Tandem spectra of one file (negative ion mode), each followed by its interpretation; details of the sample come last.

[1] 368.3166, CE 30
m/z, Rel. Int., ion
368.317, 100, precursor
130.087, 97, C6H12NO2-
324.327, 7, C21H42NO- loss of CO2
-> C22H42NO3-; most likely C22H43NO3 as [M-H]-. No structure assigned. (p = 1.00). Eluted at 15.1 min.
Candidates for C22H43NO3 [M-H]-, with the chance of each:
- Leu-C16:0, CCCCCCCCCCCCCCCC(=O)NC(CC(C)C)C(=O)O 30%
- N-Palmitoyl isoleucine, CCCCCCCCCCCCCCCC(=O)NC(C(=O)O)C(C)CC 12%
- not listed 58%

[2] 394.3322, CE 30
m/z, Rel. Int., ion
394.332, 100, precursor
130.087, 96, C6H12NO2-
350.342, 5, C23H44NO- loss of CO2
67.880, 4, 
-> C24H44NO3-; most likely C24H45NO3 as [M-H]-. No structure assigned. Likely class: Carboxylic acids and derivatives. (p = 0.99). Eluted at 15.2 min.

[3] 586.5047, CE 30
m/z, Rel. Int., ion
328.286, 100, C19H38NO3-
540.500, 66, C33H66NO4- loss of CH2O2
84.045, 47, C4H6NO-
296.259, 20, C18H34NO2-
280.264, 15, C18H34NO-
225.222, 12, C15H29O-
100.040, 10, C4H6NO2-
342.300, 9, C20H40NO3-
541.504, 9, 
329.289, 8, 
-> Ion formula C34H68NO6-; adduct and structure open. (p = 1.00). Eluted at 15.2 min.

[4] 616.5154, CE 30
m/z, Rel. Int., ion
570.510, 100, C34H68NO5- loss of CH2O2
271.227, 23, C16H31O3-
225.222, 15, C15H29O-
350.238, 14, 
571.515, 14, 
314.271, 12, C18H36NO3-
326.270, 8, C19H36NO3-
267.234, 7, C17H31O2-
538.258, 4, 
256.829, 4, 
-> Ion formula C35H70NO7-; adduct and structure open. (p = 0.99). Eluted at 15.3 min.

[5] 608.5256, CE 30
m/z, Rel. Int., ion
562.520, 100, C36H68NO3- loss of CH2O2
306.280, 32, C20H36NO-
563.522, 23, 
263.237, 15, C18H31O-
535.476, 15, 
517.463, 13, C34H61O3- loss of C3H9NO2
521.903, 12, 
136.860, 11, 
120.963, 10, 
110.917, 10, 
-> Ion formula C37H70NO5-; adduct and structure open. Likely class: Sphingolipids. (p = 0.99). Eluted at 15.4 min.

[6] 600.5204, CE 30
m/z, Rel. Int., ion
328.285, 100, C19H38NO3-
554.515, 76, C34H68NO4- loss of CH2O2
84.045, 51, C4H6NO-
280.265, 21, C18H34NO-
296.260, 16, C18H34NO2-
225.222, 16, C15H29O-
342.302, 14, C20H40NO3-
329.288, 8, 
555.522, 8, 
450.521, 8, 
-> Ion formula C35H70NO6-; adduct and structure open. (p = 1.00). Eluted at 16.1 min.

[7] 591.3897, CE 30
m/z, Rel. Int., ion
591.389, 100, precursor
113.024, 34, C5H5O3-
85.029, 18, C4H5O2-
149.060, 18, C9H9O2-
75.009, 11, C2H3O3-
59.014, 9, C2H3O2-
175.025, 8, C6H7O6-
400.333, 6, C27H44O2-•
415.359, 6, C28H47O2-
99.009, 5, C4H3O3-
-> C34H55O8-; most likely C34H56O8 as [M-H]-. No structure assigned. Likely class: Prenol lipids. (p = 0.97). Eluted at 16.1 min.
Candidates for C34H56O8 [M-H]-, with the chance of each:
- Cc1c(OC2OC(C(=O)O)C(O)C(O)C2O)cc2c(c1C)OC(C)(CCCC(C)CCCC(C)CCCC(C)C)CC2 (in silico) 15%
- not listed 85%

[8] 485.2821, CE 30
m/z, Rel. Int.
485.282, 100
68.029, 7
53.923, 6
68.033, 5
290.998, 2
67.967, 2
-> Unknown. Eluted at 16.2 min.

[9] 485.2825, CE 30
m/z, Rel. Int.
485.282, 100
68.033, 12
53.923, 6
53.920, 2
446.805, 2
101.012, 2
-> Unknown. Eluted at 16.5 min.

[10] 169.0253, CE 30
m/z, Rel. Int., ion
84.009, 100, C3H2NO2- loss of C3H3NO2
69.961, 30, 
114.961, 21, 
55.991, 20, 
-> Ion formula C6H5N2O4-; adduct and structure open. (p = 0.92). Eluted at 16.5 min.

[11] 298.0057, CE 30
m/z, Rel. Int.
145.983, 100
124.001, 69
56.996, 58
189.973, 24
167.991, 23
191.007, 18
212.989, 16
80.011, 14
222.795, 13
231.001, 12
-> Not annotated. Eluted at 17.4 min.

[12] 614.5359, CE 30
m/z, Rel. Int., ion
342.301, 100, C20H40NO3-
84.045, 70, C4H6NO-
568.531, 36, C35H70NO4- loss of CH2O2
310.275, 22, C19H36NO2-
294.280, 21, C19H36NO-
239.240, 15, 
100.040, 13, C4H6NO2-
569.532, 11, 
356.318, 7, C21H42NO3-
343.306, 7, 
-> Ion formula C36H72NO6-; adduct and structure open. Likely class: Sphingolipids. (p = 1.00). Eluted at 17.5 min.

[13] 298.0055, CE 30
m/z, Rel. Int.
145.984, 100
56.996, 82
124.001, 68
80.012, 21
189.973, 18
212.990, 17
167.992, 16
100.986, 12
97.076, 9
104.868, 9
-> No annotation. Eluted at 17.7 min.

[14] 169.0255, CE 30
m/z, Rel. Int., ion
84.009, 100, C3H2NO2- loss of C3H3NO2
101.981, 50, 
166.215, 33, 
61.988, 31, 
-> Ion formula C6H5N2O4-; adduct and structure open. (p = 0.93). Eluted at 17.9 min.

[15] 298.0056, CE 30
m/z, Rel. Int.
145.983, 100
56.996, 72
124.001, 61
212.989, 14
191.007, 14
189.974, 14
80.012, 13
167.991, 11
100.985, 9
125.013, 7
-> No annotation. Eluted at 17.9 min.

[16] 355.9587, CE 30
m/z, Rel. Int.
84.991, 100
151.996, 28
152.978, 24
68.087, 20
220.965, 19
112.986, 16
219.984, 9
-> Unassigned. Eluted at 18.0 min.

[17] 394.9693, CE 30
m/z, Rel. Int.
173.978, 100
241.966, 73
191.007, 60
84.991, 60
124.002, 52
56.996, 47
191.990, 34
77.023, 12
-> Unassigned. Eluted at 18.0 min.

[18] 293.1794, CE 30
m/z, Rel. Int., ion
293.180, 100, precursor
96.960, 57, HO4S-
79.957, 3, 
119.947, 2, 
-> C14H29O4S-; most likely C14H30O4S as [M-H]-. No structure assigned. (p = 0.97). Eluted at 18.0 min.
Candidates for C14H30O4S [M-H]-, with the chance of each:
- Myristyl sulfate, CCCCCCCCCCCCCCOS(=O)(=O)O 30%
- sodium-tetradecyl-sulfate, CCCCC(CC)CCC(CC(C)C)OS(=O)(=O)O 14%
- not listed 56%

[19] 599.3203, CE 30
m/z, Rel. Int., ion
599.320, 100, precursor
283.264, 74, C18H35O2-
152.996, 60, C3H6O5P-
241.012, 36, C6H10O8P-
78.959, 23, O3P-
315.048, 13, C9H16O10P-
284.268, 7, 
96.969, 6, H2O4P-
419.257, 4, C21H40O6P-
-> Fragments are those of a lysophosphatidylinositol. Mass fits LPI 18:0, C27H53O12P, as [M-H]-. Eluted at 18.0 min.

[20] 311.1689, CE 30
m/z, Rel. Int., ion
311.169, 100, precursor
183.012, 10, C8H7O3S-
84.991, 8, 
112.985, 1, 
79.957, 1, 
184.020, 1, C8H8O3S-•
96.960, 1, 
104.954, 1, 
130.877, 1, 
152.978, 1, 
-> C17H27O3S-; most likely C17H28O3S as [M-H]-. No structure assigned. (p = 0.99). Eluted at 18.1 min.

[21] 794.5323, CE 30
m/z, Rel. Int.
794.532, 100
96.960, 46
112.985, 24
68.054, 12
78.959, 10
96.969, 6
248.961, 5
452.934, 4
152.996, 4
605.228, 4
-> No confident match or formula. Eluted at 18.1 min.

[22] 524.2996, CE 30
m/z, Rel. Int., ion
152.996, 100, C3H6O5P-
524.299, 32, precursor
78.959, 27, O3P-
437.267, 27, C21H42O7P- loss of C3H5NO2
-> C24H48NO9P, seen as [M-H]-: LPS 18:0. The spectrum gives chain length, not branching or attachment site. Eluted at 18.1 min.

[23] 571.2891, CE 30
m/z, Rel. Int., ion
571.289, 100, precursor
255.233, 79, C16H31O2-
152.996, 57, C3H6O5P-
241.012, 36, C6H10O8P-
78.959, 20, O3P-
315.049, 14, C9H16O10P-
96.969, 6, H2O4P-
256.237, 4, 
391.226, 4, C19H36O6P-
-> [M-H]- of LPI 16:0, C25H49O12P (rule-based lipid annotation). Eluted at 18.1 min.

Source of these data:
MS platform: Thermo Scientific Q Exactive Plus
